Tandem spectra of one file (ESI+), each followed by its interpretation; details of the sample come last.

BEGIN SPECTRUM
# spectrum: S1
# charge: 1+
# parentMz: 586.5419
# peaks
239.2368|2
257.2477|2
312.2768|1
313.2741|100 C19H37O3+
551.5035|97 C35H67O4+ (loss of H2O + NH3)
569.5135|5 C35H69O5+ (loss of NH3)
586.5405|22 precursor
END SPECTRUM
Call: [M+NH4]+ of DG 16:0_16:0, C35H68O5 (rule-based lipid annotation). Retention time: 8.0 min.

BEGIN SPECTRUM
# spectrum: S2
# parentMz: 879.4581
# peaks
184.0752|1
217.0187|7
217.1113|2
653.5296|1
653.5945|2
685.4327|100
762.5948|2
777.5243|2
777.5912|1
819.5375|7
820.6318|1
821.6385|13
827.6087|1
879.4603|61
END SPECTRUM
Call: Unknown. Retention time: 7.7 min.

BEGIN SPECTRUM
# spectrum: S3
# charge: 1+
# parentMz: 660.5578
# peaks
123.1200|2
135.1184|2
203.1770|8
269.2280|13 C20H29+
271.2398|2
287.2365|13 C20H31O+
313.2759|5 C19H37O3+
337.2729|6 C21H37O3+
339.2892|100 C21H39O3+
361.2744|16 C23H37O3+
387.2856|3
625.5190|52 C41H69O4+ (loss of H2O + NH3)
643.5268|49 C41H71O5+ (loss of NH3)
660.5560|93 precursor
END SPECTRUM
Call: diacylglycerol; DG 18:1_20:4; C41H70O5; [M+NH4]+. Retention time: 7.7 min.

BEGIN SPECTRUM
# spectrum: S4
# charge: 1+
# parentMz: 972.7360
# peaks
264.2695|13 C18H34N+
264.2893|2
282.2802|3 C18H36NO+
600.6089|2
604.5754|1
612.5991|11
614.6147|1
630.6160|75 C42H80NO2+
648.6346|13
792.6541|2
792.6953|3
810.6719|2 C44H92NO11+
954.7206|71 C54H100NO12+ (loss of H2O)
972.7289|100 precursor
END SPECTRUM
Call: Hex2Cer 18:1;O2/24:1, C54H101NO13, [M+H]+ (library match). Double-bond positions are not determined. Retention time: 7.7 min.

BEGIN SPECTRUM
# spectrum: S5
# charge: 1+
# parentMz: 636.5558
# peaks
245.2273|2
263.2368|3
265.2518|2
337.2745|64 C21H37O3+
339.2899|69 C21H39O3+
527.4824|1
601.5197|100 C39H69O4+ (loss of H2O + NH3)
619.5302|27 C39H71O5+ (loss of NH3)
636.5560|47 precursor
END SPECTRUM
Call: Head-group and chain ions give diacylglycerol: DG 18:1_18:2, C39H70O5, [M+NH4]+. Chain lengths come from the fragments; sn-positions and double-bond positions are open. Retention time: 7.8 min.

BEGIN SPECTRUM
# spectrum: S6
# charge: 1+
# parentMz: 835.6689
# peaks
652.6002|13
776.5928|24 C44H84NNaO6P+ (loss of C3H9N)
777.6447|1
832.9788|1
835.6650|100 precursor
END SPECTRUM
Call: [M+Na]+ of SM 42:2;O2, C47H93N2O6P. (p = 0.95). Retention time: 7.8 min.

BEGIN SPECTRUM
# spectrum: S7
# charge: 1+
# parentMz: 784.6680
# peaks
184.0738|4
236.2361|2
252.2681|2
264.2689|25 C18H34N+
282.2796|2
574.5915|2
586.5908|13 C40H76NO+
588.6059|3
604.6009|47 C40H78NO2+
622.6105|6 C40H80NO3+
643.5984|1
766.6535|100 C46H88NO7+ (loss of H2O)
784.6616|40 precursor
END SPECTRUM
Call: Ion C46H90NO8+, likely [M+H]+ of C46H89NO8; structure open. (p = 1.00). Retention time: 8.0 min.

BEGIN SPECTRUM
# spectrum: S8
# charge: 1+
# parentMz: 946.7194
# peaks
252.2747|3
264.2679|13 C18H34N+
586.5918|9 C40H76NO+
586.6093|4
588.5853|2
604.6058|79 C40H78NO2+
622.6113|15 C40H80NO3+
752.5655|4
784.6736|4
822.6523|4
886.5746|4
886.6330|2
928.7048|100 C52H98NO12+ (loss of H2O)
946.7174|85 precursor
END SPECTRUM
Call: Ion C52H100NO13+, likely [M+H]+ of C52H99NO13; structure open. Class: Sphingolipids. (p = 0.99). Retention time: 7.7 min.

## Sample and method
Organism: Homo sapiens
This injection: method: positive mode QTOF; clinical group: bipolar disorder (type I); material: fasted plasma
Data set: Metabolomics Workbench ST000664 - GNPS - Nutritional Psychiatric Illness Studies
